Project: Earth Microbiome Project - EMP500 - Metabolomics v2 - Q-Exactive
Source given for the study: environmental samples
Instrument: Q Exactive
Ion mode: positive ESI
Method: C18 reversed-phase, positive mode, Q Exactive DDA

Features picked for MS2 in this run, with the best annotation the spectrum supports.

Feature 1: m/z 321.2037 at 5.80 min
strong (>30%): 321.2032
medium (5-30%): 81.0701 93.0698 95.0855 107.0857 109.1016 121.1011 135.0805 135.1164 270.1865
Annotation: The ion is C17H30NaO4+. Another ion of the same compound would help confirm this. Confidence 0.94.
Peak assignments: 81.0701: C6H9+; 93.0698: C7H9+; 95.0855: C7H11+; 107.0857: C8H11+; 109.1016: C8H13+; 121.1011: C9H13+; 135.0805: C9H11O+; 135.1164: C10H15+; 321.2032: C17H30NaO4+ (precursor)

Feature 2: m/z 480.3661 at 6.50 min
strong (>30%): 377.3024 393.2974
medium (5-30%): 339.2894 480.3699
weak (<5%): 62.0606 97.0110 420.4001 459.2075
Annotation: The ion is C26H51NNaO5+. Another ion of the same compound would help confirm this. Confidence 0.91.
Peak assignments: 339.2894: C21H39O3+; 377.3024: C22H42NaO3+; 393.2974: C22H42NaO4+ loss of C4H9NO; 480.3699: C26H51NNaO5+ (precursor)

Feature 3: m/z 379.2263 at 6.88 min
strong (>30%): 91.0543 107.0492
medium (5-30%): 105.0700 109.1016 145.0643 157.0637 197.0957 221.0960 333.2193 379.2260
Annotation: The ion is C25H31O3+. Confidence 0.92.
Peak assignments: 91.0543: C7H7+; 105.0700: C8H9+; 107.0492: C7H7O+; 109.1016: C8H13+; 145.0643: C10H9O+; 197.0957: C14H13O+; 221.0960: C16H13O+; 379.2260: C25H31O3+ (precursor)

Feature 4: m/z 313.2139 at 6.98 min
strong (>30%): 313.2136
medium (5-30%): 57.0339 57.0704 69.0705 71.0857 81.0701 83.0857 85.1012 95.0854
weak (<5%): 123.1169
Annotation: The ion is C19H30NaO2+. Class: Fatty Acyls. Another ion of the same compound would help confirm this. Confidence 0.98.
Peak assignments: 57.0339: C3H5O+; 57.0704: C4H9+; 69.0705: C5H9+; 71.0857: C5H11+; 81.0701: C6H9+; 83.0857: C6H11+; 85.1012: C6H13+; 95.0854: C7H11+; 123.1169: C9H15+; 313.2136: C19H30NaO2+ (precursor)

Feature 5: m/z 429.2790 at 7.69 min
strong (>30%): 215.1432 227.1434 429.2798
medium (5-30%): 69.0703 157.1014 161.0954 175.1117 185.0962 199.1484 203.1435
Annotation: Possibly a dimer, [2M+H]+, monomer C15H18O (ion C30H37O2+).
Peak assignments: 69.0703: C5H9+; 157.1014: C12H13+; 161.0954: C11H13O+; 175.1117: C12H15O+; 185.0962: C13H13O+; 199.1484: C15H19+; 203.1435: C14H19O+; 215.1432: C15H19O+; 227.1434: C16H19O+; 429.2798: C30H37O2+ (precursor)

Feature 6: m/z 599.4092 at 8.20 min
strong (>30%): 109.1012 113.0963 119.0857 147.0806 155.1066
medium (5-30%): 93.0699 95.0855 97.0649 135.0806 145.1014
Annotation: The ion is C40H55O4+. Class: Prenol lipids. Confidence 0.92.
Peak assignments: 93.0699: C7H9+; 95.0855: C7H11+; 97.0649: C6H9O+; 109.1012: C8H13+; 113.0963: C7H13O+; 119.0857: C9H11+; 135.0806: C9H11O+; 145.1014: C11H13+; 147.0806: C10H11O+; 155.1066: C9H15O2+
